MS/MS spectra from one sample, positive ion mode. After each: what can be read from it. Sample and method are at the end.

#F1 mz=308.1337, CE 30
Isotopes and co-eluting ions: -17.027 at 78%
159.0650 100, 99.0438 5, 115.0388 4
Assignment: Ion C12H22NO8+, likely [M+NH4]+ of C12H18O8; structure open. Confidence 0.99. Observed at 0.8 min.
Assigned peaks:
  99.0438: C5H7O2+
  115.0388: C5H7O3+
  159.0650: C7H11O4+
Ranked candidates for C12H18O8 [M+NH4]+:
  2,3-diacetyloxypropyl 2-acetyloxypropanoate, CC(=O)OCC(COC(=O)C(C)OC(C)=O)OC(C)=O (11%)
  2-(3-acetyloxypropanoyloxy)ethyl 3-acetyloxypropanoate, CC(=O)OCCC(=O)OCCOC(=O)CCOC(C)=O (8%)
  CC(=O)OCC(COC(C)=O)OC(=O)C(C)OC(C)=O (in silico) (3%)
  5-(1,3-diacetyloxypropan-2-yloxy)-5-oxopentanoic acid, CC(=O)OCC(COC(C)=O)OC(=O)CCCC(=O)O (3%)
  other (75%)

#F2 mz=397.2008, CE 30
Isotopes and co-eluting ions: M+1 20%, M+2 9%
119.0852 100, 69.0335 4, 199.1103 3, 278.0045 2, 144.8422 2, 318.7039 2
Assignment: Composition C24H29O5+; not identified further. Confidence 0.96. Observed at 0.9 min.
Assigned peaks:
  119.0852: C9H11+
Ranked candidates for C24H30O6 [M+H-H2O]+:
  Dimethyldibenzylidene sorbitol, Cc1ccc(C2OC3COC(c4ccc(C)c(C)c4)OC3C(C(O)CO)O2)cc1C (21%)
  Cc1ccc(C)c(C2OC3COC(c4cc(C)ccc4C)OC3C(C(O)CO)O2)c1 (7%)
  other (72%)

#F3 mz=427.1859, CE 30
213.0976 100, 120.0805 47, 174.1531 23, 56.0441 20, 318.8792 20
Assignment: No confident match or formula. Observed at 0.9 min.

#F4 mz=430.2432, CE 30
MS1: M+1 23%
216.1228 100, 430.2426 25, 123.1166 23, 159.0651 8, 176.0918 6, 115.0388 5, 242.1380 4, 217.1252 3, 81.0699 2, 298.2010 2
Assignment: Composition C21H36NO8+; not identified further. Confidence 0.99. Observed at 0.9 min.
Assigned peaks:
  115.0388: C5H7O3+
  123.1166: C9H15+
  159.0651: C7H11O4+
  176.0918: C7H14NO4+
  216.1228: C10H18NO4+
  242.1380: C12H20NO4+
  430.2426: C21H36NO8+ precursor

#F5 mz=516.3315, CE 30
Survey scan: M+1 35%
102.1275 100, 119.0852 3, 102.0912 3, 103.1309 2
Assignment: The ion is best explained as C30H46NO6+. Observed at 0.9 min.
Assigned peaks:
  102.1275: C6H16N+

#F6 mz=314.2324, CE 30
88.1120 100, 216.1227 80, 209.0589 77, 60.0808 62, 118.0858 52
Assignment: Composition C17H32NO4+; not identified further. Confidence 0.90. Observed at 0.9 min.
Assigned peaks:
  60.0808: C3H10N+
  88.1120: C5H14N+
  118.0858: C5H12NO2+
  216.1227: C10H18NO4+ (loss of C7H14)

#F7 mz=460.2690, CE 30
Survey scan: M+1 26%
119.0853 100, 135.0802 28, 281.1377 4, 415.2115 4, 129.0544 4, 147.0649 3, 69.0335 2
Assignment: Precursor ion composition C26H38NO6+; no structure assigned. Observed at 1.0 min.
Assigned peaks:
  119.0853: C9H11+
  135.0802: C9H11O+
  281.1377: C15H21O5+

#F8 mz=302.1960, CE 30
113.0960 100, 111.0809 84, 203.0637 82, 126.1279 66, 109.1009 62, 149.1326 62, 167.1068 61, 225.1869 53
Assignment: Composition C15H28NO5+; not identified further. Confidence 0.91. Observed at 0.9 min.
Assigned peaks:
  109.1009: C8H13+
  111.0809: C7H11O+
  113.0960: C7H13O+
  126.1279: C8H16N+
  149.1326: C11H17+
  167.1068: C10H15O2+
Ranked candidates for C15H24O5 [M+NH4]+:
  CC1CCC2C(C)CCC3C(C)C(=O)OC(O1)C23OO (17%)
  other (83%)

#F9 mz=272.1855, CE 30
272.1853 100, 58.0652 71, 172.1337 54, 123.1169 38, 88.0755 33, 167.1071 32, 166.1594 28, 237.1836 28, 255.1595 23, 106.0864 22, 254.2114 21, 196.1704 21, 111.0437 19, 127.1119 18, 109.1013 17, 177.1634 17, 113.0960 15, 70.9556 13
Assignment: Composition C14H26NO4+; not identified further. Confidence 0.95. Observed at 0.9 min.
Assigned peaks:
  58.0652: C3H8N+
  88.0755: C4H10NO+
  106.0864: C4H12NO2+
  109.1013: C8H13+
  111.0437: C6H7O2+
  113.0960: C7H13O+
  123.1169: C9H15+
  127.1119: C8H15O+
  166.1594: C11H20N+
  167.1071: C10H15O2+
  172.1337: C9H18NO2+
  177.1634: C13H21+ (loss of CH5NO4)
  255.1595: C14H23O4+ (loss of NH3)
  272.1853: C14H26NO4+ precursor

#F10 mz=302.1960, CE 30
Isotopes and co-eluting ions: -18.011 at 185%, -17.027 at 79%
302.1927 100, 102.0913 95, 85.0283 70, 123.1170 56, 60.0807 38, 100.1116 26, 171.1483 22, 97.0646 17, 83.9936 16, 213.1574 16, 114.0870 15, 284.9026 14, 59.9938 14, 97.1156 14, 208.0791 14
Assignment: Level 3: CAR 8:1;O | C15H27NO5 | [M+H]+. Only the carbons, unsaturation and extra oxygens of the chain are known. Observed at 0.8 min.
Assigned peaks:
  60.0807: C3H10N+
  85.0283: C4H5O2+
  97.0646: C6H9O+
  100.1116: C6H14N+
  102.0913: C5H12NO+
  123.1170: C9H15+
  302.1927: C15H28NO5+ precursor

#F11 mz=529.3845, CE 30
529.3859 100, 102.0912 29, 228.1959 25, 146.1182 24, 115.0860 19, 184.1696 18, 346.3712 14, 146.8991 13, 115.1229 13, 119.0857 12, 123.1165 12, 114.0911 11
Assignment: Composition C28H53N2O7+; not identified further. Confidence 0.97. Observed at 0.9 min.
Assigned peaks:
  102.0912: C5H12NO+
  114.0911: C6H12NO+
  115.0860: C5H11N2O+
  115.1229: C6H15N2+
  119.0857: C9H11+
  123.1165: C9H15+
  146.1182: C7H16NO2+
  184.1696: C11H22NO+
  228.1959: C13H26NO2+
  529.3859: C28H53N2O7+ precursor

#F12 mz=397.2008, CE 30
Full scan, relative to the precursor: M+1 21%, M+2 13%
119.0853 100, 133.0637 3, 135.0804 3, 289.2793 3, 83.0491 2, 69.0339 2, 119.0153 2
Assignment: Composition C24H29O5+; not identified further. Confidence 0.96. Observed at 0.8 min.
Assigned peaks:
  119.0853: C9H11+
Ranked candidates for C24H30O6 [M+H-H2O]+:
  Dimethyldibenzylidene sorbitol, Cc1ccc(C2OC3COC(c4ccc(C)c(C)c4)OC3C(C(O)CO)O2)cc1C (21%)
  Cc1ccc(C)c(C2OC3COC(c4cc(C)ccc4C)OC3C(C(O)CO)O2)c1 (7%)
  other (72%)

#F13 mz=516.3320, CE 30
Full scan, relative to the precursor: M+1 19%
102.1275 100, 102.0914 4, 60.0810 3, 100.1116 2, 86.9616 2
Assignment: Level 4: C30H46NO6+. Observed at 0.8 min.
Assigned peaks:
  102.1275: C6H16N+

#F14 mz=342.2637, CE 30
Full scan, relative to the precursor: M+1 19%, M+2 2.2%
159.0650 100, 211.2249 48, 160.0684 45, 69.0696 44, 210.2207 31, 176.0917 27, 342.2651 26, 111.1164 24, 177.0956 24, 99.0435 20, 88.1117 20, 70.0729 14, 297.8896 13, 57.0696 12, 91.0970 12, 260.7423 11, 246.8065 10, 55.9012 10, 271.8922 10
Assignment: Composition C19H36NO4+; not identified further. Confidence 0.97. Observed at 0.9 min.
Assigned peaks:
  57.0696: C4H9+
  69.0696: C5H9+
  88.1117: C5H14N+
  99.0435: C5H7O2+
  111.1164: C8H15+
  159.0650: C7H11O4+
  176.0917: C7H14NO4+
  210.2207: C14H28N+
  342.2651: C19H36NO4+ precursor

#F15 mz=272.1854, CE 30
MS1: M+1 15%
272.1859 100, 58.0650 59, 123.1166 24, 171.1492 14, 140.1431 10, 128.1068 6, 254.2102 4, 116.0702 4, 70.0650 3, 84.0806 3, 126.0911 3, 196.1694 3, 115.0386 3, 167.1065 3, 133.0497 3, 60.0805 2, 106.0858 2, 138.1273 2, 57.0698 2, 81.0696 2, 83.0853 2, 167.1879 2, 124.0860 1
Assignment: Ion C14H26NO4+, likely [M+H]+ of C14H25NO4; structure open. Confidence 0.93. Observed at 0.8 min.
Assigned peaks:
  58.0650: C3H8N+
  70.0650: C4H8N+
  84.0806: C5H10N+
  115.0386: C5H7O3+
  116.0702: C5H10NO2+
  123.1166: C9H15+
  126.0911: C7H12NO+
  128.1068: C7H14NO+
  133.0497: C5H9O4+
  140.1431: C9H18N+
  167.1065: C10H15O2+
  196.1694: C12H22NO+ (loss of C2H4O3)
  272.1859: C14H26NO4+ precursor
Ranked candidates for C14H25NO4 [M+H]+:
  COC(=O)CCC(=O)OC1CC(C)(C)NC(C)(C)C1 (25%)
  CC1(C)CC(OC(=O)CCCC(=O)O)CC(C)(C)N1 (23%)
  CC(CC(=O)OC1CC(C)(C)NC(C)(C)C1)C(=O)O (4%)
  other (48%)

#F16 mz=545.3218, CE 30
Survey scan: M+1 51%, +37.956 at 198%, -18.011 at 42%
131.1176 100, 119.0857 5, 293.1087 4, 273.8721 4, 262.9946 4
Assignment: Not annotated. Observed at 0.9 min.

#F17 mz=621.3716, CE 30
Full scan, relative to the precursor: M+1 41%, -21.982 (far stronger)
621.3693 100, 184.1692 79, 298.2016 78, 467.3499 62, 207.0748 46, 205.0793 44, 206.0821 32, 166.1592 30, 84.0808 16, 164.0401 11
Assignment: Not annotated. Observed at 0.9 min.

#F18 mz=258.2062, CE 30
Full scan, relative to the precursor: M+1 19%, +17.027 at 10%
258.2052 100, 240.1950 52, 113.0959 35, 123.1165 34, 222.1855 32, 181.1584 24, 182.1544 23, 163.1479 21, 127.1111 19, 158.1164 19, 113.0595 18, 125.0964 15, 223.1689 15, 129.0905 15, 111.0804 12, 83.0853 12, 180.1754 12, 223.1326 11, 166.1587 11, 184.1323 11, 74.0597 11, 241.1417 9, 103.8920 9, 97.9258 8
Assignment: Tentative composition C14H28NO3+. Confidence 0.90. Observed at 0.9 min.
Assigned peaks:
  74.0597: C3H8NO+
  83.0853: C6H11+
  111.0804: C7H11O+
  113.0595: C6H9O2+
  113.0959: C7H13O+
  123.1165: C9H15+
  125.0964: C8H13O+
  127.1111: C8H15O+
  129.0905: C7H13O2+
  158.1164: C8H16NO2+
  163.1479: C12H19+ (loss of C2H9NO3)
  166.1587: C11H20N+ (loss of C3H8O3)
  181.1584: C12H21O+ (loss of C2H7NO2)
  182.1544: C11H20NO+ (loss of C3H8O2)
  184.1323: C10H18NO2+ (loss of C4H10O)
  222.1855: C14H24NO+ (loss of 2 H2O)
  223.1689: C14H23O2+ (loss of H2O + NH3)
  240.1950: C14H26NO2+ (loss of H2O)
  258.2052: C14H28NO3+ precursor

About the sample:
MS platform: Thermo Orbitrap ID-X Tribrid
Study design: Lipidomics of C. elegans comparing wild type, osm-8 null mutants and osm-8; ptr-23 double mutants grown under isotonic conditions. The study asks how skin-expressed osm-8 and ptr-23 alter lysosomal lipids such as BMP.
Run type: pooled QC
Method: positive mode lipidomics, C18
This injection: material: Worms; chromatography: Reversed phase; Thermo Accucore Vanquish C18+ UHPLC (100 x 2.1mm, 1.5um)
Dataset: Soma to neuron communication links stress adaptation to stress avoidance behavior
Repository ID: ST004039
